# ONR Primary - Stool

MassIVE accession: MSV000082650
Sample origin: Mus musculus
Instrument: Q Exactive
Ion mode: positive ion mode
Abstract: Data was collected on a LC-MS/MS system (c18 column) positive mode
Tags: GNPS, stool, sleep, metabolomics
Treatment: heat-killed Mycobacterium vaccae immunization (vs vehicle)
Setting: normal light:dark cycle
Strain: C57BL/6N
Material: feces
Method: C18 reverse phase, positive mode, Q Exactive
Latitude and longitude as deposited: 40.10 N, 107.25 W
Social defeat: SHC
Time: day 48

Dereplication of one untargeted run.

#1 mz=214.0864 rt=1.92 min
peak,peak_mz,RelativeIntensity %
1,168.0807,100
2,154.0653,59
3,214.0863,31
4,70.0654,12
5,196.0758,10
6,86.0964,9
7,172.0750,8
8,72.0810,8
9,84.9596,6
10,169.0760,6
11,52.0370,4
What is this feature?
C13H12NO2+; most likely C13H11NO2 as [M+H]+. No structure assigned. Estimated probability 0.73.
Peaks: m/z 154.0653 C11H8N+; m/z 168.0807 C12H10N+; m/z 172.0750 C11H10NO+; m/z 196.0758 C13H10NO+; m/z 214.0863 C13H12NO2+ (precursor)

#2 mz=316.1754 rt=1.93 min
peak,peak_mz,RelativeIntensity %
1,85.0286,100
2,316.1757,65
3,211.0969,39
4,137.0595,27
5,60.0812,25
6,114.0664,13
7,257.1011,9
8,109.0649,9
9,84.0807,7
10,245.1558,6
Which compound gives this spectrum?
Level 3: CAR 8:2;O2 | C15H25NO6 | [M+H]+. The places of the oxygens and of any double bond are not determined.
Peaks: m/z 60.0812 C3H10N+; m/z 84.0807 C5H10N+; m/z 85.0286 C4H5O2+; m/z 109.0649 C7H9O+; m/z 137.0595 C8H9O2+; m/z 211.0969 C11H15O4+; m/z 257.1011 C12H17O6+; m/z 316.1757 C15H26NO6+ (precursor)

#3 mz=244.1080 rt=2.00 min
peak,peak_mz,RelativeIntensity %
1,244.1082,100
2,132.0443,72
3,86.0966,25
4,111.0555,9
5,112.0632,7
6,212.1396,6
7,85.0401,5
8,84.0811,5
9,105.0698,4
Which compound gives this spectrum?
Ion formula probably C13H14N3O2+. Estimated probability 0.69.
Peaks: m/z 84.0811 C5H10N+; m/z 85.0401 C3H5N2O+; m/z 105.0698 C8H9+; m/z 111.0555 C5H7N2O+; m/z 132.0443 C8H6NO+; m/z 244.1082 C13H14N3O2+ (precursor)

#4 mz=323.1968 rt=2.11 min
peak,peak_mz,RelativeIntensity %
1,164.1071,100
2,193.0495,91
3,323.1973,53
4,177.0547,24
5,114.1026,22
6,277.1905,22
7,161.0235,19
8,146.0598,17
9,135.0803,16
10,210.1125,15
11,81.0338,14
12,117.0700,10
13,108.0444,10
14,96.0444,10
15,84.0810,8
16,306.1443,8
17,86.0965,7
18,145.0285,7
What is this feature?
Ion formula C17H27N2O4+; adduct and structure open. Class: Carboxylic acids and derivatives. Estimated probability 0.98.
Peaks: m/z 81.0338 C5H5O+; m/z 84.0810 C5H10N+; m/z 86.0965 C5H12N+; m/z 96.0444 C5H6NO+; m/z 108.0444 C6H6NO+; m/z 117.0700 C9H9+; m/z 135.0803 C9H11O+; m/z 145.0285 C9H5O2+; m/z 146.0598 C9H8NO+; m/z 161.0235 C9H5O3+; m/z 164.1071 C10H14NO+; m/z 177.0547 C10H9O3+; m/z 193.0495 C10H9O4+; m/z 210.1125 C11H16NO3+; m/z 277.1905 C16H25N2O2+; m/z 323.1973 C17H27N2O4+ (precursor)

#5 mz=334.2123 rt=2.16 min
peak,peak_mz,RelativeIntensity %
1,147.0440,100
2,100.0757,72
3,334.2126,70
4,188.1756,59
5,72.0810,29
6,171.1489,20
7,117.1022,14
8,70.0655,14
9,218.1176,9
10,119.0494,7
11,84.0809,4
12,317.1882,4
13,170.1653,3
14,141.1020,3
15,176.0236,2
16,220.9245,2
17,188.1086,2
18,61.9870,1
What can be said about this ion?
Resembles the [M+H]+ spectrum of Dicoumaroyl Spermidine (O=C(C=Cc1ccc(O)cc1)NCCCCNCCCNC(=O)C=Cc1ccc(O)cc1, m/z 438.2387); the precursor differs by -C7H4O. That gives C18H27N3O3 ([M+H]+). The formula is firmer than the structure.
Peaks: m/z 72.0810 C4H10N+; m/z 100.0757 C5H10NO+; m/z 117.1022 C5H13N2O+; m/z 119.0494 C8H7O+; m/z 147.0440 C9H7O2+; m/z 170.1653 C9H20N3+; m/z 171.1489 C9H19N2O+; m/z 188.1756 C9H22N3O+; m/z 334.2126 C18H28N3O3+ (precursor)

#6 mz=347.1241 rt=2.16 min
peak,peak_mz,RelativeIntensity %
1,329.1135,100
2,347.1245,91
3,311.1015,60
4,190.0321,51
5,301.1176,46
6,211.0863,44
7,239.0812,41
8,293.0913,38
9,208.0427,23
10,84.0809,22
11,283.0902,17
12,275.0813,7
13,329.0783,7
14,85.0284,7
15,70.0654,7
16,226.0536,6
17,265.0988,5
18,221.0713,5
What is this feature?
C17H19N2O6+; most likely C17H18N2O6 as [M+H]+. No structure assigned. Class: Harmala alkaloids. Estimated probability 0.95.
Peaks: m/z 70.0654 C4H8N+; m/z 84.0809 C5H10N+; m/z 85.0284 C4H5O2+; m/z 211.0863 C13H11N2O+; m/z 221.0713 C14H9N2O+; m/z 239.0812 C14H11N2O2+; m/z 275.0813 C17H11N2O2+; m/z 293.0913 C17H13N2O3+; m/z 301.1176 C16H17N2O4+; m/z 311.1015 C17H15N2O4+; m/z 329.1135 C17H17N2O5+; m/z 347.1245 C17H19N2O6+ (precursor)
Ranked candidates for C17H18N2O6 [M+H]+: O=C(O)c1cc2c([nH]c3ccccc32)c(C(O)CC(O)C(O)CO)n1 (in silico) 0.13; O=C(O)C(O)CC(O)C(O)C(O)c1nccc2c1[nH]c1ccccc12 (in silico) 0.04; something else 0.83

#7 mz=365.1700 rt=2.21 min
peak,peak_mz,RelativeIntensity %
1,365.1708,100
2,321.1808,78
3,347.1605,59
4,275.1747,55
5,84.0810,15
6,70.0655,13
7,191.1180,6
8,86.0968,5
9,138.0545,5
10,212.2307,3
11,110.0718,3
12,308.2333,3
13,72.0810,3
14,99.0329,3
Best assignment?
Ion formula C18H25N2O6+; adduct and structure open. Estimated probability 0.98.
Peaks: m/z 70.0655 C4H8N+; m/z 84.0810 C5H10N+; m/z 86.0968 C5H12N+; m/z 138.0545 C7H8NO2+; m/z 191.1180 C11H15N2O+; m/z 275.1747 C16H23N2O2+; m/z 321.1808 C17H25N2O4+; m/z 347.1605 C18H23N2O5+; m/z 365.1708 C18H25N2O6+ (precursor)

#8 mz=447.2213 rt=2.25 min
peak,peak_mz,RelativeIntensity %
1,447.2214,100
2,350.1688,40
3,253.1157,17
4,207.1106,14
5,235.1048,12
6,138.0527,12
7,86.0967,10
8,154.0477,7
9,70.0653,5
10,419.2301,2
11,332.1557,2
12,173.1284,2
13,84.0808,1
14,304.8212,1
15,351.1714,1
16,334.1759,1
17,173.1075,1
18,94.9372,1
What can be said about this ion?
C20H32N4NaO6+; most likely C20H32N4O6 as [M+Na]+. No structure assigned. Estimated probability 0.95.
Peaks: m/z 70.0653 C4H8N+; m/z 86.0967 C5H12N+; m/z 138.0527 C5H9NNaO2+; m/z 154.0477 C5H9NNaO3+; m/z 207.1106 C9H16N2NaO2+; m/z 253.1157 C10H18N2NaO4+; m/z 350.1688 C15H25N3NaO5+; m/z 447.2214 C20H32N4NaO6+ (precursor)

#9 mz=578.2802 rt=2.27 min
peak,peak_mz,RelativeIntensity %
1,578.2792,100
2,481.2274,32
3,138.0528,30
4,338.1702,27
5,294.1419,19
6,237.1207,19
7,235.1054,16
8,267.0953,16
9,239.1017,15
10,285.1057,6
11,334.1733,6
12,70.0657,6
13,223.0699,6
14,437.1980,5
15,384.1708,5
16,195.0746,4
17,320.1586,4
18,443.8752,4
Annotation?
C25H41N5NaO9+; most likely C25H41N5O9 as [M+Na]+. No structure assigned. Estimated probability 0.92.
Peaks: m/z 70.0657 C4H8N+; m/z 138.0528 C5H9NNaO2+; m/z 195.0746 C7H12N2NaO3+; m/z 235.1054 C10H16N2NaO3+; m/z 237.1207 C10H18N2NaO3+; m/z 239.1017 C11H15N2O4+; m/z 267.0953 C10H16N2NaO5+; m/z 285.1057 C10H18N2NaO6+; m/z 320.1586 C14H23N3NaO4+; m/z 578.2792 C25H41N5NaO9+ (precursor)

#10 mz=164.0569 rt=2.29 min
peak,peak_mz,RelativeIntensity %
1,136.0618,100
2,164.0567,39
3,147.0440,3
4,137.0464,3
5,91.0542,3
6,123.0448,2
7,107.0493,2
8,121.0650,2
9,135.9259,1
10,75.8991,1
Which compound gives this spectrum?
C6H6N5O+; most likely C6H5N5O as [M+H]+. No structure assigned. Estimated probability 0.95.
Peaks: m/z 136.0618 C5H6N5+; m/z 164.0567 C6H6N5O+ (precursor)
Ranked candidates for C6H5N5O [M+H]+: N(2)-methylguanine, CNC1=NC(=O)C2=NC=NC2=N1 0.10; O=CNc1cnn2cnnc2c1 (in silico) 0.06; something else 0.84

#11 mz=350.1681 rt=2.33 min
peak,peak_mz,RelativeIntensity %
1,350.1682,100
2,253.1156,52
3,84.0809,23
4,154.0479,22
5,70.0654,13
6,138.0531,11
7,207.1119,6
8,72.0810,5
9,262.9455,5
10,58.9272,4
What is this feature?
C15H25N3NaO5+; most likely C15H25N3O5 as [M+Na]+. No structure assigned. Class: Carboxylic acids and derivatives. Estimated probability 0.99.
Peaks: m/z 70.0654 C4H8N+; m/z 72.0810 C4H10N+; m/z 84.0809 C5H10N+; m/z 138.0531 C5H9NNaO2+; m/z 154.0479 C5H9NNaO3+; m/z 207.1119 C11H15N2O2+; m/z 253.1156 C10H18N2NaO4+; m/z 350.1682 C15H25N3NaO5+ (precursor)
Ranked candidates for C15H25N3O5 [M+Na]+: CC(C)C(NC(=O)C1CC(O)CN1)C(=O)N1CCCC1C(=O)O (in silico) 0.07; CC(=O)NC(C)C(=O)NC(C(=O)N1CCCC1C(=O)O)C(C)C (in silico) 0.05; something else 0.88

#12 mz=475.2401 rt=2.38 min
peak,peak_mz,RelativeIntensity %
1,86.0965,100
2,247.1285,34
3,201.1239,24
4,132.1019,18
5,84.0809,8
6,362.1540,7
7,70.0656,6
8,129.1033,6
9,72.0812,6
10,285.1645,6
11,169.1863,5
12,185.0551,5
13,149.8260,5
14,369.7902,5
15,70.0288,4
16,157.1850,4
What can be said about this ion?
C20H35N4O9+; most likely C20H34N4O9 as [M+H]+. No structure assigned. Estimated probability 0.95.
Peaks: m/z 70.0288 C3H4NO+; m/z 70.0656 C4H8N+; m/z 72.0812 C4H10N+; m/z 84.0809 C5H10N+; m/z 86.0965 C5H12N+; m/z 132.1019 C6H14NO2+; m/z 185.0551 C7H9N2O4+; m/z 201.1239 C9H17N2O3+; m/z 247.1285 C10H19N2O5+; m/z 285.1645 C10H25N2O7+; m/z 362.1540 C14H24N3O8+

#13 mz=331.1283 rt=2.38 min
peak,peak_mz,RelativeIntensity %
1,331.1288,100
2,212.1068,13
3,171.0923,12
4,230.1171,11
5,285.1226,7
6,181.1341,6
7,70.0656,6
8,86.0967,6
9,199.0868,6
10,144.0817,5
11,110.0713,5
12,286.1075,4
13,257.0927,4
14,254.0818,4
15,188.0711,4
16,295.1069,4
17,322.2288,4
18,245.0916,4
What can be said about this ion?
Formula only (level 4): C17H18N2O5, [M+H]+.
Peaks: m/z 70.0656 C4H8N+; m/z 86.0967 C5H12N+; m/z 144.0817 C10H10N+; m/z 171.0923 C11H11N2+; m/z 188.0711 C11H10NO2+; m/z 199.0868 C12H11N2O+; m/z 212.1068 C14H14NO+; m/z 230.1171 C14H16NO2+; m/z 245.0916 C13H13N2O3+; m/z 254.0818 C15H12NO3+; m/z 257.0927 C14H13N2O3+; m/z 285.1226 C16H17N2O3+; m/z 286.1075 C16H16NO4+; m/z 295.1069 C17H15N2O3+; m/z 331.1288 C17H19N2O5+ (precursor)

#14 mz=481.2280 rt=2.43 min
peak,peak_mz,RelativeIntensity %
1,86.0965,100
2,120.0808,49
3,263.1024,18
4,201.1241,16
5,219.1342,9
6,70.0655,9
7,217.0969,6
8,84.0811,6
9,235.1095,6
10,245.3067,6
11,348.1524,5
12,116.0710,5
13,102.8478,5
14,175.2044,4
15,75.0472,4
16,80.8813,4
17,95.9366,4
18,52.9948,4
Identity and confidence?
C22H33N4O8+; most likely C22H32N4O8 as [M+H]+. No structure assigned. Class: Polypeptides. Estimated probability 0.97.
Peaks: m/z 70.0655 C4H8N+; m/z 84.0811 C5H10N+; m/z 86.0965 C5H12N+; m/z 116.0710 C5H10NO2+; m/z 120.0808 C8H10N+; m/z 201.1241 C9H17N2O3+; m/z 217.0969 C12H13N2O2+; m/z 219.1342 C9H19N2O4+; m/z 263.1024 C13H15N2O4+
Ranked candidates for C22H32N4O8 [M+H]+: CC(C)CC(NC(=O)C(CC(=O)O)NC(=O)C(N)Cc1ccccc1)C(=O)NC(CO)C(=O)O (in silico) 0.10; something else 0.90

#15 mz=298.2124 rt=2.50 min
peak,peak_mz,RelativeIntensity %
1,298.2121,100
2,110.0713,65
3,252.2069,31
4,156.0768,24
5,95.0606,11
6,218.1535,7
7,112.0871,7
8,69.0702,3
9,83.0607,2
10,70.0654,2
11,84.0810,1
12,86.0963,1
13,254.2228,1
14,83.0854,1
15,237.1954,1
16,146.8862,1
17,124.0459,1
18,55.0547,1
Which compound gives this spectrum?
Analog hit: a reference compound | CCCCCC(CC)NC(Cc1cnc[nH]1)C(=O)O | [M+H]+ | delta +30.0106 | +CH2O. Ion C15H28N3O3+, neutral C15H27N3O3.
Peaks: m/z 83.0607 C4H7N2+; m/z 95.0606 C5H7N2+; m/z 110.0713 C5H8N3+; m/z 112.0871 C5H10N3+; m/z 156.0768 C6H10N3O2+; m/z 252.2069 C14H26N3O+; m/z 254.2228 C14H28N3O+; m/z 298.2121 C15H28N3O3+ (precursor)

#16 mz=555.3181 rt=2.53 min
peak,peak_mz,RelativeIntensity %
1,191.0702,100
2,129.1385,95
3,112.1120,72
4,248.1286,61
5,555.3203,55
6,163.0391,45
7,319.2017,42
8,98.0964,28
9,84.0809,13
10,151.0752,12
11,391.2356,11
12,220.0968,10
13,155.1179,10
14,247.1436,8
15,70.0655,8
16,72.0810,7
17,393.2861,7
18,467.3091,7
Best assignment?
C30H43N4O6+; most likely C30H42N4O6 as [M+H]+. No structure assigned. Estimated probability 0.94.
Peaks: m/z 70.0655 C4H8N+; m/z 72.0810 C4H10N+; m/z 84.0809 C5H10N+; m/z 98.0964 C6H12N+; m/z 112.1120 C7H14N+; m/z 129.1385 C7H17N2+; m/z 151.0752 C9H11O2+; m/z 155.1179 C8H15N2O+; m/z 163.0391 C9H7O3+; m/z 191.0702 C11H11O3+; m/z 220.0968 C12H14NO3+; m/z 247.1436 C14H19N2O2+; m/z 248.1286 C14H18NO3+; m/z 319.2017 C18H27N2O3+; m/z 393.2861 C21H37N4O3+; m/z 555.3203 C30H43N4O6+ (precursor)

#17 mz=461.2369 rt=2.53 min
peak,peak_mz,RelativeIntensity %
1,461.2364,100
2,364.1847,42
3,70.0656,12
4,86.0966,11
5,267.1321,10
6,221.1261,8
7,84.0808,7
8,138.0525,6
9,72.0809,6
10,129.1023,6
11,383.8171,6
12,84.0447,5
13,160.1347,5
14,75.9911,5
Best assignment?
C21H34N4NaO6+; most likely C21H34N4O6 as [M+Na]+. No structure assigned. Estimated probability 0.95.
Peaks: m/z 70.0656 C4H8N+; m/z 72.0809 C4H10N+; m/z 84.0447 C4H6NO+; m/z 84.0808 C5H10N+; m/z 86.0966 C5H12N+; m/z 129.1023 C6H13N2O+; m/z 138.0525 C5H9NNaO2+; m/z 221.1261 C10H18N2NaO2+; m/z 267.1321 C11H20N2NaO4+; m/z 364.1847 C16H27N3NaO5+; m/z 461.2364 C21H34N4NaO6+ (precursor)

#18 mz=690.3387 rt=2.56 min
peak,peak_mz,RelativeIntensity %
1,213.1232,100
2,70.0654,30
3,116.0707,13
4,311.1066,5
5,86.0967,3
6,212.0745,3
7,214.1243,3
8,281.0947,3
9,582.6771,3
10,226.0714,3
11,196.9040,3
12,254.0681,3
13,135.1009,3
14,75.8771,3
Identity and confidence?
Ion formula C30H52N5O11S+; adduct and structure open. Estimated probability 0.91.
Peaks: m/z 70.0654 C4H8N+; m/z 116.0707 C5H10NO2+; m/z 213.1232 C10H17N2O3+

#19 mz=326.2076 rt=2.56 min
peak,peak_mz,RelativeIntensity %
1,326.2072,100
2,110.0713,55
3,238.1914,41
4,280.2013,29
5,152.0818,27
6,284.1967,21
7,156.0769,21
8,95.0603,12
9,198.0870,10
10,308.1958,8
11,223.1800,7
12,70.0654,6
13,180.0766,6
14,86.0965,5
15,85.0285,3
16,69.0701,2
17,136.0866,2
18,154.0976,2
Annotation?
C16H28N3O4+; most likely C16H27N3O4 as [M+H]+. No structure assigned. Class: Carboxylic acids and derivatives. Estimated probability 0.97.
Peaks: m/z 69.0701 C5H9+; m/z 70.0654 C4H8N+; m/z 85.0285 C4H5O2+; m/z 86.0965 C5H12N+; m/z 95.0603 C5H7N2+; m/z 110.0713 C5H8N3+; m/z 136.0866 C7H10N3+; m/z 152.0818 C7H10N3O+; m/z 156.0769 C6H10N3O2+; m/z 180.0766 C8H10N3O2+; m/z 198.0870 C8H12N3O3+; m/z 223.1800 C13H23N2O+; m/z 238.1914 C13H24N3O+; m/z 280.2013 C15H26N3O2+; m/z 284.1967 C14H26N3O3+; m/z 308.1958 C16H26N3O3+; m/z 326.2072 C16H28N3O4+ (precursor)

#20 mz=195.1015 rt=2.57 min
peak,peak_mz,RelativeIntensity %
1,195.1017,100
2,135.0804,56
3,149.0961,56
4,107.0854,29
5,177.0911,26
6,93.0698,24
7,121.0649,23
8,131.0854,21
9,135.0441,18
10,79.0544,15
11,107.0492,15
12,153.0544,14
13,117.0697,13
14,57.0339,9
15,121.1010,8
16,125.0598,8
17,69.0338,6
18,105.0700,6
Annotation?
C11H15O3+; most likely C11H14O3 as [M+H]+. No structure assigned. Estimated probability 0.86.
Peaks: m/z 57.0339 C3H5O+; m/z 69.0338 C4H5O+; m/z 79.0544 C6H7+; m/z 93.0698 C7H9+; m/z 105.0700 C8H9+; m/z 107.0492 C7H7O+; m/z 107.0854 C8H11+; m/z 117.0697 C9H9+; m/z 121.0649 C8H9O+; m/z 121.1010 C9H13+; m/z 125.0598 C7H9O2+; m/z 131.0854 C10H11+; m/z 135.0441 C8H7O2+; m/z 135.0804 C9H11O+; m/z 149.0961 C10H13O+; m/z 153.0544 C8H9O3+; m/z 177.0911 C11H13O2+; m/z 195.1017 C11H15O3+ (precursor)
Ranked candidates for C11H14O3 [M+H]+: Galiellalactone, CC1C=C2C(=O)OC3CCC(C1)C23O 0.18; Dehydrololiolide, (R)-, CC1(C)CC(=O)CC2(C)OC(=O)C=C12 0.06; 4a,5-dimethyl-4,5,6,7-tetrahydroisochromene-1,3-dione, CC1CCC=C2C(=O)OC(=O)CC21C 0.04; 8-methyl-2-oxatricyclo[6.3.0.01,5]undecane-3,9-dione, CC12CCC3CC(=O)OC31CCC2=O 0.03; something else 0.69

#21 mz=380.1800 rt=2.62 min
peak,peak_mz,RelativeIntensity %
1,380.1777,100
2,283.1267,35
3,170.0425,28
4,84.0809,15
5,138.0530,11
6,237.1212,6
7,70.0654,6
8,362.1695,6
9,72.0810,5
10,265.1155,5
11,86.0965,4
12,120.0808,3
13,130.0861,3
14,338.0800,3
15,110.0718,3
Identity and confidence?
C16H27N3NaO6+; most likely C16H27N3O6 as [M+Na]+. No structure assigned. Class: Carboxylic acids and derivatives. Estimated probability 0.96.
Peaks: m/z 70.0654 C4H8N+; m/z 72.0810 C4H10N+; m/z 84.0809 C5H10N+; m/z 86.0965 C5H12N+; m/z 110.0718 C5H8N3+; m/z 120.0808 C8H10N+; m/z 130.0861 C6H12NO2+; m/z 138.0530 C5H9NNaO2+; m/z 170.0425 C5H9NNaO4+; m/z 237.1212 C10H18N2NaO3+; m/z 265.1155 C11H18N2NaO4+; m/z 283.1267 C11H20N2NaO5+; m/z 362.1695 C16H25N3NaO5+; m/z 380.1777 C16H27N3NaO6+ (precursor)

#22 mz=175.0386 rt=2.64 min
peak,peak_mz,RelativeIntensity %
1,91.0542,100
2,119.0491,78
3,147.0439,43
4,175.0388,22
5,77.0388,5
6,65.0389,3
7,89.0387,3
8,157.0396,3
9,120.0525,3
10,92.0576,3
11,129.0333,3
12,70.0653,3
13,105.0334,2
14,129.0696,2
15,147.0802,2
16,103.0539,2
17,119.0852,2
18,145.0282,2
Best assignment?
Ion formula C10H7O3+; adduct and structure open. May be an in-source fragment. Estimated probability 1.00.
Peaks: m/z 77.0388 C6H5+; m/z 91.0542 C7H7+; m/z 119.0491 C8H7O+; m/z 147.0439 C9H7O2+; m/z 175.0388 C10H7O3+ (precursor)

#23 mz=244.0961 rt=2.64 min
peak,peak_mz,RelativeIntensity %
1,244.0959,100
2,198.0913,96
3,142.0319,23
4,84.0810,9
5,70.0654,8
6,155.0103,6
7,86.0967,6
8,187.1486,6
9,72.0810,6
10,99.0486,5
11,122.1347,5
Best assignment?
Ion formula C14H14NO3+; adduct and structure open. Estimated probability 0.99.
Peaks: m/z 70.0654 C4H8N+; m/z 198.0913 C13H12NO+; m/z 244.0959 C14H14NO3+ (precursor)

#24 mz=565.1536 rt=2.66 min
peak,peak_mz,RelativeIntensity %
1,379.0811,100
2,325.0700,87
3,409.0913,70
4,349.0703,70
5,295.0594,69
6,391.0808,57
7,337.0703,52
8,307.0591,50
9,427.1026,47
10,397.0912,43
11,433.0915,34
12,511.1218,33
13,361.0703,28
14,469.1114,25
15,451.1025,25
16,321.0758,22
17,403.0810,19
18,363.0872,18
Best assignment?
Putatively Isoschaftoside (C26H28O14, [M+H]+): O=c1cc(-c2ccc(O)cc2)oc2c(C3OC(CO)C(O)C(O)C3O)c(O)c(C3OCC(O)C(O)C3O)c(O)c12 The spectrum does not separate it from Schaftoside (O=c1cc(-c2ccc(O)cc2)oc2c(C3OCC(O)C(O)C3O)c(O)c(C3OC(CO)C(O)C(O)C3O)c(O)c12). Class: Phenylpropanoids and polyketides / Flavonoids.
Peaks: m/z 295.0594 C17H11O5+; m/z 307.0591 C18H11O5+; m/z 321.0758 C19H13O5+; m/z 325.0700 C18H13O6+; m/z 337.0703 C19H13O6+; m/z 397.0912 C21H17O8+; m/z 403.0810 C23H15O7+; m/z 427.1026 C22H19O9+; m/z 433.0915 C24H17O8+; m/z 451.1025 C24H19O9+; m/z 469.1114 C24H21O10+; m/z 511.1218 C26H23O11+

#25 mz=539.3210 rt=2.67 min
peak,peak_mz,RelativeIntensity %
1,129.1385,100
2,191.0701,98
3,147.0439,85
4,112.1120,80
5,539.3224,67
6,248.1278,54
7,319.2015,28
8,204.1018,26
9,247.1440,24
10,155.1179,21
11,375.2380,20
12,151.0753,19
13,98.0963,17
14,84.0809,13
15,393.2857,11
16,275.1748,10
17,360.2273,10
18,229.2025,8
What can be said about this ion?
C30H43N4O5+; most likely C30H42N4O5 as [M+H]+. No structure assigned. Estimated probability 0.98.
Peaks: m/z 84.0809 C5H10N+; m/z 98.0963 C6H12N+; m/z 112.1120 C7H14N+; m/z 129.1385 C7H17N2+; m/z 147.0439 C9H7O2+; m/z 151.0753 C9H11O2+; m/z 155.1179 C8H15N2O+; m/z 191.0701 C11H11O3+; m/z 204.1018 C12H14NO2+; m/z 229.2025 C11H25N4O+; m/z 247.1440 C14H19N2O2+; m/z 248.1278 C14H18NO3+; m/z 275.1748 C16H23N2O2+; m/z 319.2015 C18H27N2O3+; m/z 360.2273 C20H30N3O3+; m/z 375.2380 C20H31N4O3+; m/z 393.2857 C21H37N4O3+; m/z 539.3224 C30H43N4O5+ (precursor)
Ranked candidates for C30H42N4O5 [M+H]+: COc1ccc(C=CC(=O)N2CCCCNCCCNC(c3ccc(O)cc3)CC(=O)NCCC2)cc1OC (in silico) 0.13; something else 0.87

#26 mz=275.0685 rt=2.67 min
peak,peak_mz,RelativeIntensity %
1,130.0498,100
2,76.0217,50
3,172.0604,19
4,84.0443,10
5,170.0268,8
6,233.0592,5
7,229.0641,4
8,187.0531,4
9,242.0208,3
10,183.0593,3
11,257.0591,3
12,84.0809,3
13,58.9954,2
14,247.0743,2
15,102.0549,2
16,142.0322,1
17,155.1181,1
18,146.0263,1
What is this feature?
Ion formula C10H15N2O5S+; adduct and structure open. Class: Carboxylic acids and derivatives. Estimated probability 0.99.
Peaks: m/z 76.0217 C2H6NS+; m/z 84.0443 C4H6NO+; m/z 130.0498 C5H8NO3+; m/z 170.0268 C7H8NO2S+; m/z 172.0604 C7H10NO4+; m/z 229.0641 C9H13N2O3S+; m/z 233.0592 C8H13N2O4S+
Ranked candidates for C10H16N2O6S [M+H-H2O]+: CC(=O)N(C(=O)C(N)CS)C(CCC(=O)O)C(=O)O (in silico) 0.06; CC(=O)NC(CCC(=O)NC(CS)C(=O)O)C(=O)O (in silico) 0.04; CC(=O)NC(CS)C(=O)NC(CCC(=O)O)C(=O)O (in silico) 0.03; something else 0.87

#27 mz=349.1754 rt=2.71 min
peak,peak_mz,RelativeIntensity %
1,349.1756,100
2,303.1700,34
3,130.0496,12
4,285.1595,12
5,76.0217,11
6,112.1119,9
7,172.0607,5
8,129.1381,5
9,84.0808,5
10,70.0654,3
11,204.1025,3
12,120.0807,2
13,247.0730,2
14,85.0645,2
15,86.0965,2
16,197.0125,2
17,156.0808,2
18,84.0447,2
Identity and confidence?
Ion formula C18H25N2O5+; adduct and structure open. Estimated probability 0.98.
Peaks: m/z 70.0654 C4H8N+; m/z 84.0447 C4H6NO+; m/z 84.0808 C5H10N+; m/z 85.0645 C5H9O+; m/z 86.0965 C5H12N+; m/z 112.1119 C7H14N+; m/z 120.0807 C8H10N+; m/z 129.1381 C7H17N2+; m/z 130.0496 C5H8NO3+; m/z 156.0808 C11H10N+; m/z 172.0607 C7H10NO4+; m/z 204.1025 C12H14NO2+; m/z 285.1595 C17H21N2O2+; m/z 303.1700 C17H23N2O3+; m/z 349.1756 C18H25N2O5+ (precursor)
Ranked candidates for C18H24N2O5 [M+H]+: Enalaprilat, CC(NC(CCc1ccccc1)C(=O)O)C(=O)N1CCCC1C(=O)O 0.23; Funebrine, CC1OC(=O)C(N=Cc2ccc(CO)n2C2C(=O)OC(C)C2C)C1C 0.07; something else 0.70

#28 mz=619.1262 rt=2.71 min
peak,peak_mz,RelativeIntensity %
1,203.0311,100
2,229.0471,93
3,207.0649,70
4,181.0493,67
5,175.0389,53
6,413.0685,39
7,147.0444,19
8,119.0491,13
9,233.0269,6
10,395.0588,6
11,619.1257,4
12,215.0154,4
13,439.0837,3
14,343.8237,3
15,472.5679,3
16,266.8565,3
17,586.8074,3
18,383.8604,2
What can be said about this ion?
C26H28NaO16+; most likely C26H28O16 as [M+Na]+. No structure assigned. Class: Organooxygen compounds. Estimated probability 0.95.
Peaks: m/z 119.0491 C8H7O+; m/z 147.0444 C9H7O2+; m/z 175.0389 C10H7O3+; m/z 181.0493 C9H9O4+; m/z 203.0311 C9H8NaO4+; m/z 207.0649 C11H11O4+; m/z 215.0154 C6H8NaO7+; m/z 229.0471 C11H10NaO4+; m/z 233.0269 C6H10NaO8+; m/z 395.0588 C15H16NaO11+; m/z 413.0685 C15H18NaO12+; m/z 619.1257 C26H28NaO16+ (precursor)
Ranked candidates for C26H28O16 [M+Na]+: COc1cc(C=CC(=O)OC(C(=O)O)C(O)C(O)C(OC(=O)c2cc(OC)c(O)c(OC)c2)C(=O)O)cc(OC)c1O (in silico) 0.15; something else 0.85

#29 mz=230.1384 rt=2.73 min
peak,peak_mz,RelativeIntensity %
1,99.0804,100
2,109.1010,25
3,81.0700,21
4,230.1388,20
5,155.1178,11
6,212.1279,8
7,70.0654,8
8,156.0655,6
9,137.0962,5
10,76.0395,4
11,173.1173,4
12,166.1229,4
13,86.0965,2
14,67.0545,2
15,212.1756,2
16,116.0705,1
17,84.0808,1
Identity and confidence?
Ion formula C11H20NO4+; adduct and structure open. Class: Carboxylic acids and derivatives. Estimated probability 1.00.
Peaks: m/z 70.0654 C4H8N+; m/z 76.0395 C2H6NO2+; m/z 81.0700 C6H9+; m/z 99.0804 C6H11O+; m/z 109.1010 C8H13+; m/z 137.0962 C9H13O+; m/z 156.0655 C7H10NO3+; m/z 212.1279 C11H18NO3+; m/z 230.1388 C11H20NO4+ (precursor)
